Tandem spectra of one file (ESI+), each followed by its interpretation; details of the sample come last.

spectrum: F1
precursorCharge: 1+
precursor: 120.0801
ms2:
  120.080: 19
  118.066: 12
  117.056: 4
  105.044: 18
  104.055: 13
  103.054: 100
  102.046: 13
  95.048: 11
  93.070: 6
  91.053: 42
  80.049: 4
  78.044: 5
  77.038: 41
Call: Ion formula C8H10N+; adduct and structure open. RT 0.5 min.
Annotated peaks: 77.038 = C6H5+ (loss of C2H5N) | 80.049 = C5H6N+ (loss of C3H4) | 91.053 = C7H7+ (loss of CH3N) | 93.070 = C7H9+ (loss of HCN) | 103.054 = C8H7+ (loss of NH3) | 120.080 = precursor

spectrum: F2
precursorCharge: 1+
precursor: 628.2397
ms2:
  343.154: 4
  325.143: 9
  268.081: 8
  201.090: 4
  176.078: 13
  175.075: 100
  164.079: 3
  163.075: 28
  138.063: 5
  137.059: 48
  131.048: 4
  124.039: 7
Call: Ion formula C32H38NO12+; adduct and structure open. RT 4.0 min.
Annotated peaks: 124.039 = C6H6NO2+ | 137.059 = C8H9O2+ | 163.075 = C10H11O2+ | 175.075 = C11H11O2+ | 268.081 = C12H14NO6+ | 325.143 = C20H21O4+ | 343.154 = C20H23O5+

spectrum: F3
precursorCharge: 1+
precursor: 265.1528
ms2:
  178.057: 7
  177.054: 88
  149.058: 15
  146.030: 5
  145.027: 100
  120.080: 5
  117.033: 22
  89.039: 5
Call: Feruloylputrescine, C14H20N2O3, [M+H]+, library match (level 2). SMILES COc1cc(C=CC(=O)NCCCCN)ccc1O. RT 1.1 min.
Annotated peaks: 89.039 = C7H5+ | 117.033 = C8H5O+ | 145.027 = C9H5O2+ | 149.058 = C9H9O2+ | 177.054 = C10H9O3+ feruloyl acylium

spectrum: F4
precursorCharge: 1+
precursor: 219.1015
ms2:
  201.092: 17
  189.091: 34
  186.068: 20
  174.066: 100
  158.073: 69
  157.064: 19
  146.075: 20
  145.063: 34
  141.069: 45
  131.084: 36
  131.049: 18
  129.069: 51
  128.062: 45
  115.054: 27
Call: Ion formula C13H15O3+; adduct and structure open. RT 3.7 min.
Annotated peaks: 115.054 = C9H7+ | 129.069 = C10H9+ (loss of C3H6O3) | 131.049 = C9H7O+ (loss of C4H8O2) | 131.084 = C10H11+ (loss of C3H4O3) | 141.069 = C11H9+ (loss of C2H6O3) | 145.063 = C10H9O+ (loss of C3H6O2) | 157.064 = C11H9O+ (loss of C2H6O2) | 189.091 = C12H13O2+ (loss of CH2O)

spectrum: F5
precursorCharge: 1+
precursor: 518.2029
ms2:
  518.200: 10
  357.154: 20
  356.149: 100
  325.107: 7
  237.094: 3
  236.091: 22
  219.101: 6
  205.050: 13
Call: C26H32NO10+; most likely C26H31NO10 as [M+H]+. No structure assigned. Class: Flavonoids. RT 3.7 min.
Annotated peaks: 205.050 = C11H9O4+ | 219.101 = C13H15O3+ | 236.091 = C12H14NO4+ | 325.107 = C19H17O5+ | 356.149 = C20H22NO5+ | 518.200 = precursor

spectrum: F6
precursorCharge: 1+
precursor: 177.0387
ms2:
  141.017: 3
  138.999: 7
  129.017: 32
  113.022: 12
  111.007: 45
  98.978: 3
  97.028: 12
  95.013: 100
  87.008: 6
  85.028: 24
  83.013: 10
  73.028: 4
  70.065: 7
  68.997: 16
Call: C6H9O6+; most likely C6H8O6 as [M+H]+. No structure assigned. RT 0.3 min.
Chance of each structure for C6H8O6 [M+H]+: 24% Ascorbic acid, O=C1OC(C(O)CO)C(O)=C1O | 21% 3,4,5-trihydroxy-2-(hydroxymethyl)-2,3-dihydropyran-6-one, O=C1OC(CO)C(O)C(O)=C1O | 55% none of these
Annotated peaks: 68.997 = C3HO2+ | 73.028 = C3H5O2+ | 83.013 = C4H3O2+ (loss of C2H6O4) | 85.028 = C4H5O2+ (loss of C2H4O4) | 87.008 = C3H3O3+ (loss of C3H6O3) | 95.013 = C5H3O2+ (loss of CH6O4) | 97.028 = C5H5O2+ (loss of CH4O4) | 111.007 = C5H3O3+ (loss of CH6O3) | 113.022 = C5H5O3+ (loss of CH2O2 + H2O) | 129.017 = C5H5O4+ (loss of CH4O2)

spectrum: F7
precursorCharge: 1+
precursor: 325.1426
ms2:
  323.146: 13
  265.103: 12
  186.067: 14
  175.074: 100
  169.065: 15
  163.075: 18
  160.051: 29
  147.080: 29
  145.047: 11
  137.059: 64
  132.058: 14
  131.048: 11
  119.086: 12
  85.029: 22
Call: Ion formula C20H21O4+; adduct and structure open. RT 3.8 min.
Chance of each structure for C20H22O5 [M+H-H2O]+: 10% COc1cc(C=CCOCC=Cc2ccc(O)c(OC)c2)ccc1O | 5% COc1cc(C2CCc3cc(C=CCO)cc(OC)c3O2)ccc1O | 85% none of these
Annotated peaks: 85.029 = C4H5O2+ | 119.086 = C9H11+ | 131.048 = C9H7O+ | 137.059 = C8H9O2+ | 147.080 = C10H11O+ | 163.075 = C10H11O2+ | 169.065 = C12H9O+ | 175.074 = C11H11O2+

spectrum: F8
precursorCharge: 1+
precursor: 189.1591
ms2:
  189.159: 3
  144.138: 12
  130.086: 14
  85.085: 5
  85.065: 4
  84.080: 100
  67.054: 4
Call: [M+H]+, C9H20N2O2, C[N+](C)(C)CCCCC(N)C(=O)[O-], Nepsilon,nepsilon,nepsilon-trimethyllysine [level 2]. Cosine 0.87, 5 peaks. RT 0.2 min.
Annotated peaks: 67.054 = C5H7+ | 84.080 = C5H10N+ | 85.065 = C5H9O+ | 130.086 = C6H12NO2+ (loss of C3H9N) | 144.138 = C8H18NO+ (loss of CH3NO) | 189.159 = precursor

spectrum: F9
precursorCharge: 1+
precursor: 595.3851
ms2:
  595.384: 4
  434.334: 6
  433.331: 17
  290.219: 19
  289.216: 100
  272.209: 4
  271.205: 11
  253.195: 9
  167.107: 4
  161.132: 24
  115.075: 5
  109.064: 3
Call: C33H55O9+; most likely C33H54O9 as [M+H]+. No structure assigned. RT 4.3 min.
Annotated peaks: 115.075 = C6H11O2+ | 161.132 = C12H17+ | 253.195 = C19H25+ | 271.205 = C19H27O+ | 289.216 = C19H29O2+ | 433.331 = C27H45O4+ | 595.384 = precursor

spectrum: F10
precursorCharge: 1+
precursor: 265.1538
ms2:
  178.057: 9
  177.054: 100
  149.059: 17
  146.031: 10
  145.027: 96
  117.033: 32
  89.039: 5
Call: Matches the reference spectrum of Feruloylputrescine. Formula C14H20N2O3, ion [M+H]+, structure COc1cc(C=CC(=O)NCCCCN)ccc1O. Class: Phenylpropanoids and polyketides / Cinnamic acids and derivatives. RT 2.4 min.
Annotated peaks: 89.039 = C7H5+ | 117.033 = C8H5O+ | 145.027 = C9H5O2+ | 149.059 = C9H9O2+ | 177.054 = C10H9O3+ feruloyl acylium

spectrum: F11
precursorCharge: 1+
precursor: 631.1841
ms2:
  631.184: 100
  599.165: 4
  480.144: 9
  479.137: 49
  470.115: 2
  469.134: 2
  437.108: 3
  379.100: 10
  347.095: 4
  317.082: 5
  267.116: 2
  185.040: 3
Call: C25H36NaO17+; most likely C25H36O17 as [M+Na]+. No structure assigned. RT 3.0 min.
Annotated peaks: 185.040 = C6H10NaO5+ | 437.108 = C18H22NaO11+ | 631.184 = precursor

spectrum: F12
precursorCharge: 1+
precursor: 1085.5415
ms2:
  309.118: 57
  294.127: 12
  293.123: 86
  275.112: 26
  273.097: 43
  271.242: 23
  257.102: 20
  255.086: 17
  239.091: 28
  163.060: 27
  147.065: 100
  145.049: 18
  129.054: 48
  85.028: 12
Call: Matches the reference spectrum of Capsianoside ii. Formula C50H84O25, ion [M+H]+, structure C=CC(C)(CCC=C(C)CCC=C(C)CCC=C(C)COC1OC(C)C(O)C(OC2OC(COC3OC(C)C(O)C(O)C3O)C(O)C(O)C2O)C1O)OC1OC(CO)C(O)C(O)C1OC1OC(CO)C(O)C(O)C1O. A positional isomer or stereoisomer could give the same spectrum. Belongs to Lipids and lipid-like molecules / Prenol lipids. RT 5.0 min.
Annotated peaks: 85.028 = C4H5O2+ | 129.054 = C6H9O3+ | 145.049 = C6H9O4+ | 147.065 = C6H11O4+ | 163.060 = C6H11O5+ | 239.091 = C12H15O5+ | 255.086 = C12H15O6+ | 257.102 = C12H17O6+ | 271.242 = C20H31+ | 273.097 = C12H17O7+ | 275.112 = C12H19O7+ | 293.123 = C12H21O8+ | 309.118 = C12H21O9+

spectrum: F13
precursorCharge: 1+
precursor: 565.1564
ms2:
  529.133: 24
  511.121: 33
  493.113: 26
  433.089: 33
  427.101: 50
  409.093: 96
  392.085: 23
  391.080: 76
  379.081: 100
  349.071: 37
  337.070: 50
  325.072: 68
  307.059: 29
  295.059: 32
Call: Isoschaftoside, C26H28O14, [M+H]+, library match (level 2). SMILES c1(O)ccc(-c2cc(=O)c3c(O)c(C4OCC(O)C(O)C4O)c(O)c(C4OC(CO)C(O)C(O)C4O)c3o2)cc1. RT 3.6 min.
Annotated peaks: 295.059 = C17H11O5+ | 307.059 = C18H11O5+ | 325.072 = C18H13O6+ | 337.070 = C19H13O6+ | 409.093 = C15H21O13+ | 427.101 = C22H19O9+ | 433.089 = C24H17O8+ | 493.113 = C26H21O10+ (loss of H8O4) | 511.121 = C26H23O11+ (loss of 3 H2O) | 529.133 = C26H25O12+ (loss of 2 H2O)

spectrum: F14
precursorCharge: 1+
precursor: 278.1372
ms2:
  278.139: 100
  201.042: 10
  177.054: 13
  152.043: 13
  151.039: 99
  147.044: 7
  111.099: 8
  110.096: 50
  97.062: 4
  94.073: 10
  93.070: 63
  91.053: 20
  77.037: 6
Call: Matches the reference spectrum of Convolidine. Formula C15H19NO4, ion [M+H]+, structure COc1cc(C(=O)OC2CC3CCC(C2)N3)ccc1O. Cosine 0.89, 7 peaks. RT 3.1 min.
Annotated peaks: 77.037 = C6H5+ phenyl | 91.053 = C7H7+ | 93.070 = C7H9+ | 110.096 = C7H12N+ | 151.039 = C8H7O3+ | 278.139 = precursor

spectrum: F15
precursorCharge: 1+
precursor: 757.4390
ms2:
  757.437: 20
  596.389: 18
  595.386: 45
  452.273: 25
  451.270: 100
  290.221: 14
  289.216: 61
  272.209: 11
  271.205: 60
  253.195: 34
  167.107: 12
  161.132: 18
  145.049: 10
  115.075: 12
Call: Ion formula C39H65O14+; adduct and structure open. Class: Steroids and steroid derivatives. RT 4.3 min.
Annotated peaks: 115.075 = C6H11O2+ | 145.049 = C6H9O4+ | 161.132 = C12H17+ | 167.107 = C10H15O2+ | 253.195 = C19H25+ | 271.205 = C19H27O+ | 289.216 = C19H29O2+ | 451.270 = C25H39O7+ | 595.386 = C33H55O9+ | 757.437 = precursor

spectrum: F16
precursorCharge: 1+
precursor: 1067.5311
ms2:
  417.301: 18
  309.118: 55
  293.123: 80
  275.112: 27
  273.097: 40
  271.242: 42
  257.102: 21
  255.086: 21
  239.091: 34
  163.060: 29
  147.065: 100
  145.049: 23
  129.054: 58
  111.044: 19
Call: Ion formula C50H83O24+; adduct and structure open. RT 5.0 min.
Annotated peaks: 111.044 = C6H7O2+ | 129.054 = C6H9O3+ | 145.049 = C6H9O4+ | 147.065 = C6H11O4+ | 163.060 = C6H11O5+ | 239.091 = C12H15O5+ | 255.086 = C12H15O6+ | 257.102 = C12H17O6+ | 271.242 = C20H31+ | 273.097 = C12H17O7+ | 275.112 = C12H19O7+ | 293.123 = C12H21O8+ | 309.118 = C12H21O9+ | 417.301 = C26H41O4+

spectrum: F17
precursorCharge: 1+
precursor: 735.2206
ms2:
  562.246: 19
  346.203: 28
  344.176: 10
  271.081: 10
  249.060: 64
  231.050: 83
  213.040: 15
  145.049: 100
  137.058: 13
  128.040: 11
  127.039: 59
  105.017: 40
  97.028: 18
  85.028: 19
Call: Ion formula C27H43O23+; adduct and structure open. Class: Organooxygen compounds. RT 4.9 min.
Annotated peaks: 85.028 = C4H5O2+ | 97.028 = C5H5O2+ | 105.017 = C3H5O4+ | 127.039 = C6H7O3+ | 137.058 = C8H9O2+ | 145.049 = C6H9O4+ | 213.040 = C9H9O6+ | 231.050 = C9H11O7+ | 249.060 = C9H13O8+ | 271.081 = C12H15O7+

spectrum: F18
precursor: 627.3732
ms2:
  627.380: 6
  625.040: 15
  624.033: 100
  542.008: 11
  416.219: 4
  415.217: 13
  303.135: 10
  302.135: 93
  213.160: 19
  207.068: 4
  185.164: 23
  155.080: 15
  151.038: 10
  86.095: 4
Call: Unassigned. RT 3.9 min.

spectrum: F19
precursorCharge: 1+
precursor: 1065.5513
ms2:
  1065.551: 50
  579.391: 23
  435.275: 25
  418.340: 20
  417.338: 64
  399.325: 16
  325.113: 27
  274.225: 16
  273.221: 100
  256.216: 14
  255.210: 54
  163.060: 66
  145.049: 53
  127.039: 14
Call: Ion formula C51H85O23+; adduct and structure open. Class: Steroids and steroid derivatives. RT 4.6 min.
Annotated peaks: 127.039 = C6H7O3+ | 145.049 = C6H9O4+ | 163.060 = C6H11O5+ | 255.210 = C19H27+ | 273.221 = C19H29O+ | 325.113 = C12H21O10+ | 399.325 = C27H43O2+ | 417.338 = C27H45O3+ | 435.275 = C25H39O6+ | 1065.551 = precursor

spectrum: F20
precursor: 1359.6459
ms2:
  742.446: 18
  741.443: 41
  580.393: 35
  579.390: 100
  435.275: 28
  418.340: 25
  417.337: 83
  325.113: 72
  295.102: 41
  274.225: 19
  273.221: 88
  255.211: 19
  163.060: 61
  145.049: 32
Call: Unknown. RT 4.5 min.

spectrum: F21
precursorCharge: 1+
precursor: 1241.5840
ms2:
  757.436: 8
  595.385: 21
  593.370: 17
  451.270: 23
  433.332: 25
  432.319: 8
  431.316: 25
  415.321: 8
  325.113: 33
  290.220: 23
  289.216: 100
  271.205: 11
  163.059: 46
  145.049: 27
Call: Ion formula C57H93O29+; adduct and structure open. Class: Steroids and steroid derivatives. RT 4.2 min.
Annotated peaks: 145.049 = C6H9O4+ | 163.059 = C6H11O5+ | 271.205 = C19H27O+ | 289.216 = C19H29O2+ | 325.113 = C12H21O10+ | 415.321 = C27H43O3+ | 431.316 = C27H43O4+ | 433.332 = C27H45O4+ | 451.270 = C25H39O7+ | 757.436 = C39H65O14+

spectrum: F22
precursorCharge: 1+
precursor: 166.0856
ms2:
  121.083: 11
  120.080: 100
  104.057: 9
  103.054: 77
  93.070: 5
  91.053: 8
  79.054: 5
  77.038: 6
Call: [M+H]+ of Phenylalanine (C9H11NO2); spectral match. NC(Cc1ccccc1)C(=O)O. Belongs to Organic acids and derivatives > Carboxylic acids and derivatives. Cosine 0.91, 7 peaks. RT 0.5 min.
Annotated peaks: 79.054 = C6H7+ (loss of C3H5NO2) | 91.053 = C7H7+ benzyl/tropylium | 93.070 = C7H9+ (loss of C2H3NO2) | 103.054 = C8H7+ (loss of CH5NO2) | 120.080 = C8H10N+ phenylalanine immonium

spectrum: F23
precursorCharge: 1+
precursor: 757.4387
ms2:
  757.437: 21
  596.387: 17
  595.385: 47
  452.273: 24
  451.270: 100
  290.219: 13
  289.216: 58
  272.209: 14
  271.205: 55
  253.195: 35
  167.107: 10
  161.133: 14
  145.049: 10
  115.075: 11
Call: Ion formula C39H65O14+; adduct and structure open. Class: Steroids and steroid derivatives. RT 4.2 min.
Annotated peaks: 115.075 = C6H11O2+ | 145.049 = C6H9O4+ | 161.133 = C12H17+ | 167.107 = C10H15O2+ | 253.195 = C19H25+ | 271.205 = C19H27O+ | 289.216 = C19H29O2+ | 451.270 = C25H39O7+ | 595.385 = C33H55O9+ | 757.437 = precursor

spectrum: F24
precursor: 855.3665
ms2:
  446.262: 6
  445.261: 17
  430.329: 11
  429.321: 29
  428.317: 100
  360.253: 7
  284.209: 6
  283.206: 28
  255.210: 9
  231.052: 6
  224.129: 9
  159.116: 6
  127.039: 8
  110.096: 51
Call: Unknown. RT 4.8 min.

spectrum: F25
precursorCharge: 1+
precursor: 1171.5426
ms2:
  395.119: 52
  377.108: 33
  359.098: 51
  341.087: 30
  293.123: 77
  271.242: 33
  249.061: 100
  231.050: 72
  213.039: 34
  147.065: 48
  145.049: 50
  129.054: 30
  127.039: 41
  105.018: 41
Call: Ion formula C53H87O28+; adduct and structure open. Class: Prenol lipids. RT 5.0 min.
Annotated peaks: 105.018 = C3H5O4+ | 127.039 = C6H7O3+ | 129.054 = C6H9O3+ | 145.049 = C6H9O4+ | 147.065 = C6H11O4+ | 213.039 = C9H9O6+ | 231.050 = C9H11O7+ | 249.061 = C9H13O8+ | 271.242 = C20H31+ | 293.123 = C12H21O8+ | 341.087 = C15H17O9+ | 359.098 = C15H19O10+ | 377.108 = C15H21O11+ | 395.119 = C15H23O12+

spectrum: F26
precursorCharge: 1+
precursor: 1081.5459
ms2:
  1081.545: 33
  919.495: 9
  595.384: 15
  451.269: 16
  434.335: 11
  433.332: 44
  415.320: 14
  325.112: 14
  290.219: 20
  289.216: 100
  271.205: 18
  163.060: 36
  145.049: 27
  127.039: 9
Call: Ion formula C51H85O24+; adduct and structure open. Class: Steroids and steroid derivatives. RT 4.3 min.
Annotated peaks: 127.039 = C6H7O3+ | 145.049 = C6H9O4+ | 163.060 = C6H11O5+ | 271.205 = C19H27O+ | 289.216 = C19H29O2+ | 325.112 = C12H21O10+ | 415.320 = C27H43O3+ | 433.332 = C27H45O4+ | 451.269 = C25H39O7+ | 595.384 = C33H55O9+ | 1081.545 = precursor

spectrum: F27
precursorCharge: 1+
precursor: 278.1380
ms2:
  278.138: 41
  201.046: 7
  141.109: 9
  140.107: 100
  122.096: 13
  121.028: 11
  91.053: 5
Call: C15H20NO4+; most likely C15H19NO4 as [M+H]+. No structure assigned. Class: Benzene and substituted derivatives. RT 1.6 min.
Annotated peaks: 91.053 = C7H7+ | 121.028 = C7H5O2+ | 122.096 = C8H12N+ | 140.107 = C8H14NO+ | 278.138 = precursor

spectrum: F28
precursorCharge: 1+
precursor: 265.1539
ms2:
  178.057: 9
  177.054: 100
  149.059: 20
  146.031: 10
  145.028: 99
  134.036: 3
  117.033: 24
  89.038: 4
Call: Level 2: Feruloylputrescine | C14H20N2O3 | [M+H]+ | COc1cc(C=CC(=O)NCCCCN)ccc1O. RT 2.4 min.
Annotated peaks: 89.038 = C7H5+ | 117.033 = C8H5O+ | 145.028 = C9H5O2+ | 149.059 = C9H9O2+ | 177.054 = C10H9O3+ feruloyl acylium

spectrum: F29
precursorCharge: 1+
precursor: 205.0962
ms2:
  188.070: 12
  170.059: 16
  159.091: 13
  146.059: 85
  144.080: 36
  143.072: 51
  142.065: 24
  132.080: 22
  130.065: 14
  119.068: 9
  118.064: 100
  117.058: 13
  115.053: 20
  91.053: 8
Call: [M+H]+ of Tryptophan (C11H12N2O2); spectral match. NC(Cc1c[nH]c2ccccc12)C(=O)O. (Indoles and derivatives). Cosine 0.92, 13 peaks. RT 0.9 min.
Annotated peaks: 91.053 = C7H7+ | 115.053 = C9H7+ (loss of C2H6N2O2) | 118.064 = C8H8N+ (loss of C3H5NO2) | 130.065 = C9H8N+ indolylmethyl (quinolinium) | 132.080 = C9H10N+ (loss of C2H3NO2) | 142.065 = C10H8N+ (loss of CH5NO2) | 144.080 = C10H10N+ (loss of CH3NO2) | 146.059 = C9H8NO+ (loss of C2H5NO) | 159.091 = C10H11N2+ tryptophan immonium | 170.059 = C11H8NO+ (loss of H2O + NH3) | 188.070 = C11H10NO2+ (loss of NH3)

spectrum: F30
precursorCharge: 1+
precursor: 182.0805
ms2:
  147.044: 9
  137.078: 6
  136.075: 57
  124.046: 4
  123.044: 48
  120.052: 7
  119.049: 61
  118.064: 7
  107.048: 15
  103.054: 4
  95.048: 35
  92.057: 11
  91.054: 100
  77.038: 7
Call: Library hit: Tyrosine; C9H11NO3; [M+H]+; NC(Cc1ccc(O)cc1)C(=O)O. Compound class: Organic acids and derivatives / Carboxylic acids and derivatives. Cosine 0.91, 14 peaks. RT 0.3 min.
Annotated peaks: 77.038 = C6H5+ phenyl | 91.054 = C7H7+ benzyl/tropylium | 95.048 = C6H7O+ (loss of C3H5NO2) | 103.054 = C8H7+ (loss of CH5NO3) | 107.048 = C7H7O+ hydroxybenzyl | 118.064 = C8H8N+ (loss of CH2O2 + H2O) | 119.049 = C8H7O+ (loss of CH5NO2) | 123.044 = C7H7O2+ (loss of C2H5NO) | 136.075 = C8H10NO+ tyrosine immonium | 147.044 = C9H7O2+ (loss of H2O + NH3)

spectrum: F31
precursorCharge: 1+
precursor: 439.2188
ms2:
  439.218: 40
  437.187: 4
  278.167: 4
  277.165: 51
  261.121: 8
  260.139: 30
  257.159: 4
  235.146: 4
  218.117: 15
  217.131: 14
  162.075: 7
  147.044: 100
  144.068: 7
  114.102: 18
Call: C20H31N4O7+; most likely C20H30N4O7 as [M+H]+. No structure assigned. Class: Cinnamic acids and derivatives. RT 2.0 min.
Chance of each structure for C20H30N4O7 [M+H]+: 15% N=C(NCCCCNC(=O)C=Cc1ccc(O)cc1)NC1OC(CO)C(O)C(O)C1O (in silico) | 85% none of these
Annotated peaks: 114.102 = C5H12N3+ | 147.044 = C9H7O2+ | 162.075 = C6H12NO4+ | 217.131 = C13H17N2O+ | 218.117 = C13H16NO2+ | 257.159 = C11H21N4O3+ | 260.139 = C14H18N3O2+ | 277.165 = C14H21N4O2+ | 439.218 = precursor

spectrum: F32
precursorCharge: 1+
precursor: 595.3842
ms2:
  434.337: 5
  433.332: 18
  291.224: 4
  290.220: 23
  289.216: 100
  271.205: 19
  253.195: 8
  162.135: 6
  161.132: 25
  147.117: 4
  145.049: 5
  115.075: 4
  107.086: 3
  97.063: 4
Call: C33H55O9+; most likely C33H54O9 as [M+H]+. No structure assigned. Class: Steroids and steroid derivatives. RT 4.3 min.
Annotated peaks: 97.063 = C6H9O+ | 115.075 = C6H11O2+ | 145.049 = C6H9O4+ | 161.132 = C12H17+ | 253.195 = C19H25+ | 271.205 = C19H27O+ | 289.216 = C19H29O2+ | 433.332 = C27H45O4+

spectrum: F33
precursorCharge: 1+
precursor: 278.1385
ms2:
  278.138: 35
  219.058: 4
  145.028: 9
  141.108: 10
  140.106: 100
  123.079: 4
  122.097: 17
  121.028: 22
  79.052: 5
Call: C15H20NO4+; most likely C15H19NO4 as [M+H]+. No structure assigned. Class: Benzene and substituted derivatives. RT 1.4 min.
Annotated peaks: 121.028 = C7H5O2+ | 122.097 = C8H12N+ | 123.079 = C8H11O+ | 140.106 = C8H14NO+ | 145.028 = C9H5O2+ | 278.138 = precursor

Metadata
Study organism: Homo sapiens
Acquired on: maXis
Extract: ethanol
Material: chili.pepper
Method: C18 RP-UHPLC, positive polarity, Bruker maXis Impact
Project: CIAO C18-LC-MS/MS Positive Polarity
